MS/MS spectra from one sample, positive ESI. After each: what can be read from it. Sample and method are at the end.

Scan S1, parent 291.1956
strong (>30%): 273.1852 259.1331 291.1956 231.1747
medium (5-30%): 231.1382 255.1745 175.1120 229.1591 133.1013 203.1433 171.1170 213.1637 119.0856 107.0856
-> C18H27O3+; most likely C18H26O3 as [M+H]+. No structure assigned. RT 540 s.
Peak assignments: 107.0856 = C8H11+; 119.0856 = C9H11+; 133.1013 = C10H13+; 171.1170 = C13H15+; 175.1120 = C12H15O+; 203.1433 = C14H19O+; 213.1637 = C16H21+; 229.1591 = C16H21O+; 231.1382 = C15H19O2+; 231.1747 = C16H23O+; 255.1745 = C18H23O+; 273.1852 = C18H25O2+; 291.1956 = C18H27O3+ precursor

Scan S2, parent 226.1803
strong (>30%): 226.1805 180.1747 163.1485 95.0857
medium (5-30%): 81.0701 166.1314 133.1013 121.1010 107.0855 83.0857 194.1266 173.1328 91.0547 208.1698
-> Ion formula C13H24NO2+; adduct and structure open. RT 541 s.
Peak assignments: 81.0701 = C6H9+; 83.0857 = C6H11+; 91.0547 = C7H7+; 95.0857 = C7H11+; 107.0855 = C8H11+; 121.1010 = C9H13+; 133.1013 = C10H13+; 163.1485 = C12H19+; 173.1328 = C13H17+; 180.1747 = C12H22N+; 208.1698 = C13H22NO+; 226.1805 = C13H24NO2+ precursor

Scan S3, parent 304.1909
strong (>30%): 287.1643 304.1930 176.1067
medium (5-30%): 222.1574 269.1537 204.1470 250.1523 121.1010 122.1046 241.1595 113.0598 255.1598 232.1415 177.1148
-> Ion formula C18H26NO3+; adduct and structure open. RT 541 s.
Peak assignments: 113.0598 = C6H9O2+; 121.1010 = C9H13+; 176.1067 = C11H14NO+; 241.1595 = C17H21O+; 269.1537 = C18H21O2+; 287.1643 = C18H23O3+; 304.1930 = C18H26NO3+ precursor

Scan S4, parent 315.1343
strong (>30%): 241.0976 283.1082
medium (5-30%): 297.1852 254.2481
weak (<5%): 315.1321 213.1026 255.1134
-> C17H19N2O4+; most likely C17H18N2O4 as [M+H]+. No structure assigned. RT 541 s.
Peak assignments: 241.0976 = C14H13N2O2+; 283.1082 = C16H15N2O3+; 315.1321 = C17H19N2O4+ precursor

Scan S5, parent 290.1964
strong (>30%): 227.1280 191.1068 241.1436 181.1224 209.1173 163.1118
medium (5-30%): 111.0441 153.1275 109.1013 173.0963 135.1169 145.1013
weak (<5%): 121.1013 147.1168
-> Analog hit: 4-Oxododecanedioic acid | O=C(O)CCCCCCCC(=O)CCC(=O)O | [M+NH4]+ | delta +28.0313 | +C2H4. Likely C14H24O5, observed as [M+NH4]+. The link is tentative. RT 542 s.
Peak assignments: 109.1013 = C8H13+; 111.0441 = C6H7O2+; 121.1013 = C9H13+; 135.1169 = C10H15+; 145.1013 = C11H13+; 147.1168 = C11H15+; 153.1275 = C10H17O+; 163.1118 = C11H15O+; 173.0963 = C12H13O+; 181.1224 = C11H17O2+; 191.1068 = C12H15O2+; 209.1173 = C12H17O3+; 227.1280 = C12H19O4+

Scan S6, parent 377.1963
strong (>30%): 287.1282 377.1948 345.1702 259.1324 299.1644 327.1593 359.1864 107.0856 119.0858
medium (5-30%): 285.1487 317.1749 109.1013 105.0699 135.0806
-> Ion formula C21H29O6+; adduct and structure open. RT 543 s.
Peak assignments: 105.0699 = C8H9+; 107.0856 = C8H11+; 109.1013 = C8H13+; 119.0858 = C9H11+; 135.0806 = C9H11O+; 259.1324 = C16H19O3+; 285.1487 = C18H21O3+; 287.1282 = C17H19O4+; 299.1644 = C19H23O3+; 317.1749 = C19H25O4+; 327.1593 = C20H23O4+; 345.1702 = C20H25O5+; 359.1864 = C21H27O5+; 377.1948 = C21H29O6+ precursor

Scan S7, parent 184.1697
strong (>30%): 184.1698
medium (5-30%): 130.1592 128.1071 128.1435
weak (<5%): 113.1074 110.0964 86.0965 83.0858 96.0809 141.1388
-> C11H22NO+; most likely C11H21NO as [M+H]+. No structure assigned. RT 545 s.
Peak assignments: 128.1071 = C7H14NO+; 128.1435 = C8H18N+; 130.1592 = C8H20N+; 184.1698 = C11H22NO+ precursor
Ranked candidates for C11H21NO [M+H]+: N,N-dibutylprop-2-enamide, C=CC(=O)N(CCCC)CCCC, p=0.14; not listed, p=0.86

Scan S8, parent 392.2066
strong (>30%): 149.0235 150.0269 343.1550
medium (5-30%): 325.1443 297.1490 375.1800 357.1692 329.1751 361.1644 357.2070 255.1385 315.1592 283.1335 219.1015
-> C21H30NO6+; most likely C21H26O6 as [M+NH4]+. No structure assigned. RT 547 s.
Peak assignments: 149.0235 = C8H5O3+; 219.1015 = C13H15O3+; 255.1385 = C17H19O2+; 283.1335 = C18H19O3+; 297.1490 = C19H21O3+; 315.1592 = C19H23O4+; 325.1443 = C20H21O4+; 329.1751 = C20H25O4+; 343.1550 = C20H23O5+; 357.1692 = C21H25O5+; 361.1644 = C20H25O6+; 375.1800 = C21H27O6+

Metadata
Source given for the study: Ocean Environmental Samples
Acquired on: Q Exactive
Method: Q Exactive
Setting: ocean, CCE P2107 cruise
Dataset: 220420 CCEP2107JA EnvMetabOrbi
MassIVE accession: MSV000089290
